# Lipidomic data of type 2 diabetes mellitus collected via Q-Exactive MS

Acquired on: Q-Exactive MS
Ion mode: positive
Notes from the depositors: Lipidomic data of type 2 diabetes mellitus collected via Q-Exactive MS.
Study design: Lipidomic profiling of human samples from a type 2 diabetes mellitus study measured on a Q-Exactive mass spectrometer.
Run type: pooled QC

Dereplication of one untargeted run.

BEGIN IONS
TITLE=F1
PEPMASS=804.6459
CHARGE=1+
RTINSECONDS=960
86.0969 173 C5H12N+
124.9998 103 C2H6O4P+
184.0731 999 C5H15NO4P+
185.0763 49
804.6483 79 C45H91NO8P+ (precursor)
END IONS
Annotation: Lipid: PC 37:0 (C45H90NO8P, [M+H]+). Only the total of carbons and double bonds is known.

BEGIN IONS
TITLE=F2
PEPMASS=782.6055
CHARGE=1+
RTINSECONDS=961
55.0550 40 C4H7+
67.0549 143 C5H7+
69.0705 72 C5H9+
71.0861 45 C5H11+
79.0548 72 C6H7+
81.0704 155 C6H9+
83.0860 52 C6H11+
86.0969 211 C5H12N+
93.0702 94 C7H9+
95.0859 148 C7H11+
97.1017 69 C7H13+
107.0858 61 C8H11+
109.1016 72 C8H13+
121.1012 62 C9H13+
124.9995 96 C2H6O4P+
146.9813 43
184.0731 999 C5H15NO4P+
227.1270 71
322.3478 62 C22H44N+
363.2889 370
391.3196 46
420.3232 189 C26H44O4+•
641.5831 52
END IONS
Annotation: Composition C45H85NO7P+; not identified further. Likely class: Glycerophospholipids. (p = 0.97)

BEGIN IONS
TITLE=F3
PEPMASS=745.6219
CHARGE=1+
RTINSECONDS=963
55.0550 72 C4H7+
57.0705 61 C4H9+
67.0548 110 C5H7+
69.0705 142 C5H9+
71.0861 59 C5H11+
79.0547 136 C6H7+
81.0705 111 C6H9+
83.0861 94 C6H11+
86.0969 180 C5H12N+
93.0704 145 C7H9+
95.0859 108 C7H11+
97.1014 72 C7H13+
107.0858 63 C8H11+
109.1016 67 C8H13+
121.1012 84 C9H13+
124.9999 108 C2H6O4P+
135.1168 54 C10H15+
184.0732 999 C5H15NO4P+
195.0360 57
236.2377 71 C16H30N+
264.2679 492
339.2880 57
364.3570 233
586.5914 333
604.6021 705
605.6035 95
727.6048 68
END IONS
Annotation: Composition C42H86N2O6P+; not identified further. Likely class: Organic phosphoric acids and derivatives. (p = 0.98)

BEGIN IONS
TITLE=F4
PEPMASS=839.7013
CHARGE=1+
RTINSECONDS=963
86.0970 194 C5H12N+
124.9999 107 C2H6O4P+
184.0732 999 C5H15NO4P+
END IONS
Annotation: Ion C49H96N2O6P+, likely [M+H]+ of C49H95N2O6P; structure open. (p = 0.96)

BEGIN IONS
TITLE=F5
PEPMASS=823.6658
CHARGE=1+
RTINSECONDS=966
67.0549 43 C5H7+
69.0706 41 C5H9+
71.0735 91
83.0861 39 C6H11+
86.0969 810 C5H12N+
125.0002 66
146.9816 662 C2H5NaO4P+
184.0732 727
640.5998 906 C41H79NNaO2+ (loss of C5H14NO4P)
641.6022 208
764.5920 292
765.5987 74
823.6647 999 C46H93N2NaO6P+ (precursor)
END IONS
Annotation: Lipid SM 41:1;O2 (C46H93N2O6P, [M+Na]+); chains and positions are not fixed. (p = 0.97)

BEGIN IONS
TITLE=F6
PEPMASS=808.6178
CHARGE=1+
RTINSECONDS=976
57.0706 56 C4H9+
59.0611 69
60.0816 74 C3H10N+
67.0549 249 C5H7+
69.0705 130 C5H9+
71.0862 48 C5H11+
79.0548 196 C6H7+
81.0704 265 C6H9+
83.0860 53 C6H11+
86.0969 202 C5H12N+
91.0546 227 C7H7+
93.0702 184 C7H9+
95.0859 244 C7H11+
97.0652 85 C6H9O+
97.1013 48 C7H13+
105.0701 153 C8H9+
107.0862 81 C8H11+
109.1015 56 C8H13+
116.9681 686
117.0697 54 C9H9+
119.0855 151 C9H11+
121.1010 89 C9H13+
129.0543 74 C6H9O3+
131.0853 53 C10H11+
133.1009 85 C10H13+
135.1170 50 C10H15+
146.9817 170
147.1166 52 C11H15+
184.0731 328 C5H15NO4P+
195.0359 999
203.1786 73
350.3775 151
361.2732 726
362.2760 72
448.3537 429
667.6046 109 C45H79O3+ (loss of C2H8NO4P)
END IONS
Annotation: Composition C47H87NO7P+; not identified further. Likely class: Glycerophospholipids. (p = 0.93)

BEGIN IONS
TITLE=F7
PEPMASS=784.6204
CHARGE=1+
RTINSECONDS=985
55.0550 58 C4H7+
60.0815 41 C3H10N+
67.0549 204 C5H7+
69.0706 133 C5H9+
71.0861 42 C5H11+
79.0549 69 C6H7+
81.0704 254 C6H9+
83.0861 118 C6H11+
86.0970 186 C5H12N+
91.0545 41 C7H7+
93.0704 76 C7H9+
95.0859 223 C7H11+
97.1016 75 C7H13+
107.0856 69 C8H11+
109.1016 109 C8H13+
121.1012 65 C9H13+
123.1167 54 C9H15+
124.9998 80 C2H6O4P+
184.0731 999 C5H15NO4P+
185.0766 40
227.1278 55 C12H19O4+
337.2731 883
338.2768 56
350.3784 96 C24H48N+
448.3544 372 C28H48O4+•
643.6006 82
END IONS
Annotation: Composition C45H87NO7P+; not identified further. Likely class: Glycerophospholipids. (p = 0.95)

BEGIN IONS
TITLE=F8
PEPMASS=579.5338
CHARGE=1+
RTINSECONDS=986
55.0551 38 C4H7+
57.0706 358 C4H9+
67.0549 136 C5H7+
69.0705 95 C5H9+
71.0862 415 C5H11+
81.0705 236 C6H9+
83.0862 157 C6H11+
85.1016 219 C6H13+
92.0216 35
95.0859 357 C7H11+
97.1016 115 C7H13+
109.1015 126 C8H13+
111.1169 28 C8H15+
123.1167 70 C9H15+
137.1323 27 C10H17+
177.1175 17
426.7932 17
579.5347 999 C37H71O4+ (precursor)
END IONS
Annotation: Composition C37H71O4+; not identified further. Likely class: Glycerolipids. (p = 1.00)

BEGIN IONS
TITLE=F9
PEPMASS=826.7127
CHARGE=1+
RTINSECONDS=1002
81.0704 77 C6H9+
82.0659 125 C5H8N+
86.0970 131
92.0238 60
95.0860 88 C7H11+
125.0002 87
184.0730 544
252.2681 71
264.2683 837
265.2716 41
266.2838 85
278.2840 999
279.2876 43
282.2793 77 C18H36NO+
296.2959 91 C19H38NO+
628.6349 96
646.6514 244 C43H84NO2+ (loss of C6H12O6)
808.7014 240
END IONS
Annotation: HexCer 43:1;O2, C49H95NO8, [M+H]+; hexosylceramide by its class-specific fragments.

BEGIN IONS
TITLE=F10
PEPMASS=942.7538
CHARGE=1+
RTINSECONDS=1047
67.0549 983 C5H7+
69.0706 260 C5H9+
79.0548 967 C6H7+
81.0705 976 C6H9+
83.0860 116 C6H11+
91.0546 999 C7H7+
93.0703 854 C7H9+
95.0494 210 C6H7O+
95.0860 859 C7H11+
105.0702 657 C8H9+
107.0857 496 C8H11+
109.1015 355 C8H13+
116.9682 630
117.0697 452 C9H9+
119.0857 592 C9H11+
121.1015 450 C9H13+
123.1169 130 C9H15+
129.0697 95 C10H9+
131.0855 421 C10H11+
133.1011 403 C10H13+
135.1170 243 C10H15+
143.0854 107 C11H11+
145.1010 234 C11H13+
147.1167 232 C11H15+
157.1011 231 C12H13+
159.1164 124 C12H15+
173.1326 113 C13H17+
184.0732 264 C9H12O4+•
195.0360 835
201.1644 226 C15H21+
203.1792 269 C15H23+
285.2209 100
337.2727 575
597.4836 485
621.4852 818
623.5012 606
END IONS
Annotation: Ion C61H100NO6+, likely [M+NH4]+ of C61H96O6; structure open. Likely class: Glycerolipids. (p = 0.97)

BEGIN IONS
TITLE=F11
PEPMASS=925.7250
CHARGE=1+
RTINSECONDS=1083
67.0549 259 C5H7+
68.0584 23
69.0706 126 C5H9+
71.0863 74 C5H11+
79.0548 77 C6H7+
81.0705 312 C6H9+
83.0861 120 C6H11+
85.1018 47 C6H13+
91.0548 78 C7H7+
92.0206 48
93.0704 126 C7H9+
95.0860 311 C7H11+
96.0894 51
97.1018 53 C7H13+
100.1127 76
102.8602 47
105.0705 29 C8H9+
107.0861 73 C8H11+
109.1015 169 C8H13+
119.0857 56 C9H11+
121.1016 74 C9H13+
123.1172 25 C9H15+
133.1017 52 C10H13+
135.1169 54 C10H15+
467.3753 29 C28H51O5+
575.5023 28 C35H68NaO4+
577.5181 50 C35H70NaO4+
597.4846 25
600.5084 23
601.5098 25
626.5227 62
627.5264 70
628.5317 27
669.4817 23
907.7572 30
925.7236 999 C59H98NaO6+ (precursor)
END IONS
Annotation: Tentative composition C59H98NaO6+.

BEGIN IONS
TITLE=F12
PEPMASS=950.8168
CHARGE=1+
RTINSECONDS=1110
67.0550 756 C5H7+
69.0706 431 C5H9+
71.0863 252 C5H11+
79.0548 473 C6H7+
81.0704 999 C6H9+
83.0861 310 C6H11+
85.1018 160 C6H13+
91.0547 584 C7H7+
93.0704 522 C7H9+
95.0860 881 C7H11+
97.1015 197 C7H13+
105.0701 300 C8H9+
107.0858 253 C8H11+
109.1016 449 C8H13+
117.0698 262 C9H9+
119.0858 335 C9H11+
121.1014 373 C9H13+
123.1169 213 C9H15+
131.0852 333 C10H11+
133.1011 259 C10H13+
135.1166 233 C10H15+
145.1006 259 C11H13+
147.1166 117 C11H15+
149.1331 115 C11H17+
157.1011 124 C12H13+
175.1482 124 C13H19+
201.1637 174 C15H21+
313.2523 155
577.5159 146
603.5332 549
629.5511 306 C41H73O4+
649.5162 193
651.5333 367
653.5482 373
933.7834 230
950.8255 237 C61H108NO6+ (precursor)
END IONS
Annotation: Composition C61H108NO6+; not identified further. Likely class: Glycerolipids. (p = 1.00)

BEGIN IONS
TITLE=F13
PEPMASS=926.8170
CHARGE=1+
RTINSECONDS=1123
67.0549 723 C5H7+
69.0706 566 C5H9+
71.0862 365 C5H11+
79.0548 364 C6H7+
81.0705 958 C6H9+
83.0861 450 C6H11+
85.1017 230 C6H13+
91.0547 389 C7H7+
93.0703 480 C7H9+
95.0859 999 C7H11+
97.1016 344 C7H13+
105.0702 301 C8H9+
107.0857 257 C8H11+
109.1015 508 C8H13+
119.0856 223 C9H11+
121.1013 465 C9H13+
123.1169 191 C9H15+
131.0857 170 C10H11+
133.1011 208 C10H13+
135.1169 306 C10H15+
145.1012 127 C11H13+
149.1326 145 C11H17+
203.1793 143 C15H23+
289.2532 128 C20H33O+
315.2678 280 C20H36NaO+
339.2895 195 C21H39O3+
577.5186 809 C35H70NaO4+
578.5214 144
603.5341 514 C37H72NaO4+
625.5184 182 C39H70NaO4+
627.5338 738 C39H72NaO4+
628.5389 216
629.5507 210
653.5498 552 C41H74NaO4+
909.7880 254 C57H106NaO6+ (loss of NH3)
926.8173 224 C57H109NNaO6+ (precursor)
END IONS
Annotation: Composition C57H109NNaO6+; not identified further. This ion alone may not settle the call. (p = 0.97)

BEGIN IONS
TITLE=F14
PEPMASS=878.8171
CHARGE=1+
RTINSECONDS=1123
61.0849 82
67.0550 676 C5H7+
69.0705 565 C5H9+
71.0862 280 C5H11+
79.0549 132 C6H7+
81.0705 819 C6H9+
82.0737 82
83.0862 725 C6H11+
85.1017 312 C6H13+
92.0199 440
93.0702 265 C7H9+
94.8667 67
95.0859 999 C7H11+
96.0894 104
97.1017 414 C7H13+
100.1125 430
107.0858 78 C8H11+
109.1016 588 C8H13+
110.1045 90
121.1013 127 C9H13+
123.1170 280 C9H15+
135.1168 155 C10H15+
147.1176 64 C11H15+
150.0397 70 C4H8NO5+
184.0738 134 C9H12O4+•
371.4453 71
575.5049 102
576.5065 142
577.5160 545
578.5228 617
579.5230 384
580.5339 306
603.5252 157
604.5387 511
605.5424 164
606.5557 102
END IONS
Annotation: Composition C55H108NO6+; not identified further. (p = 0.99)

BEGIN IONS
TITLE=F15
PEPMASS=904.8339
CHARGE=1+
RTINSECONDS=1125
67.0549 549 C5H7+
69.0706 511 C5H9+
71.0861 173 C5H11+
79.0550 147 C6H7+
81.0704 919 C6H9+
82.0737 105
83.0861 595 C6H11+
85.1016 167 C6H13+
92.0193 173
92.0244 135
93.0702 431 C7H9+
95.0859 999 C7H11+
96.0893 137
97.1015 374 C7H13+
100.1124 595
107.0859 134 C8H11+
109.1017 573 C8H13+
111.1173 92 C8H15+
121.1010 169 C9H13+
123.1166 147 C9H15+
135.1167 163 C10H15+
149.1325 106 C11H17+
199.9267 88
236.2366 92
250.2530 363 C17H32N+
264.2688 741 C18H34N+
268.2628 87
546.4570 117
601.5172 344
602.5202 442
603.5276 405
604.5338 468 C38H70NO4+
605.5446 620
606.5480 471 C38H72NO4+
607.5563 119
886.8489 173
END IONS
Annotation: Composition C57H110NO6+; not identified further. Likely class: Glycerolipids. (p = 1.00)

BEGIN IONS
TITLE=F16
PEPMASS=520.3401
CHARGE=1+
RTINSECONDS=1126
60.0816 68
86.0969 161 C5H12N+
124.9999 88 C2H6O4P+
184.0731 999 C5H15NO4P+
520.3393 118 C26H51NO7P+ (precursor)
END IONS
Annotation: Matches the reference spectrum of LPC 18:2: C26H50NO7P, ion [M+H]+. Class: lysophosphatidylcholine.

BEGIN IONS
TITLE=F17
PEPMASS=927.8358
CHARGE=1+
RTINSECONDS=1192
67.0549 28 C5H7+
71.0862 104 C5H11+
81.0704 50 C6H9+
83.0862 42 C6H11+
92.0235 175
92.1193 23
95.0858 117 C7H11+
97.1011 33 C7H13+
103.0878 31
103.0942 35
109.1011 41 C8H13+
153.9195 22
198.9768 27
373.2152 32
743.7498 32
927.8362 999 C58H112NaO6+ (precursor)
END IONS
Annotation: Tentative composition C58H112NaO6+.

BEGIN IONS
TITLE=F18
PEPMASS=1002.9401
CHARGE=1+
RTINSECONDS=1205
71.0861 410 C5H11+
79.0549 127 C6H7+
81.0705 915 C6H9+
83.0861 330 C6H11+
85.1016 267 C6H13+
92.0235 114
93.0701 227 C7H9+
95.0860 999 C7H11+
97.1015 525 C7H13+
107.0856 97 C8H11+
109.1014 588 C8H13+
111.0805 69 C7H11O+
111.1174 232 C8H15+
116.9681 209
121.1013 340 C9H13+
123.1172 310 C9H15+
135.1168 352 C10H15+
149.1319 58 C11H17+
195.0363 287
237.2234 58
331.3065 63
535.4705 282
595.3209 56
601.7573 61
603.5338 295
677.6455 64 C44H85O4+
701.6432 71
703.6609 853 C46H87O4+
704.6586 113 C45H86NO4+
705.6707 84
717.6699 224
729.6702 260
731.6897 748
732.7017 90
743.6815 242 C48H89NO4+•
771.7065 65
END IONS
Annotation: Composition C64H124NO6+; not identified further. (p = 0.91)

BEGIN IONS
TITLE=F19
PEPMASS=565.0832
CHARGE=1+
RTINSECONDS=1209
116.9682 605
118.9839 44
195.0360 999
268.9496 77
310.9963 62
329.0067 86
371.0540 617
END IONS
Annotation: Not annotated.

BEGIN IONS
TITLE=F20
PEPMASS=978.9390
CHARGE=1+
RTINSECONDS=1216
69.0706 290 C5H9+
71.0862 601 C5H11+
79.0548 58 C6H7+
81.0705 540 C6H9+
83.0862 417 C6H11+
85.1018 442 C6H13+
92.0182 81
92.0242 159
95.0859 744 C7H11+
97.1017 382 C7H13+
109.1015 428 C8H13+
111.1169 134 C8H15+
123.1170 203 C9H15+
137.1326 65 C10H17+
537.4838 52
551.5046 307 C35H67O4+
565.5205 261 C36H69O4+
579.5337 312
593.5475 45
677.6423 411
678.6461 66
691.6630 533 C45H87O4+
692.6622 65
705.6757 999 C46H89O4+
706.6738 213 C45H88NO4+
719.6886 242
720.6929 41
733.7030 54
761.4256 40
902.6820 43
978.9413 74 C62H124NO6+ (precursor)
END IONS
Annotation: Composition C62H124NO6+; not identified further. Likely class: Glycerolipids. (p = 0.98)
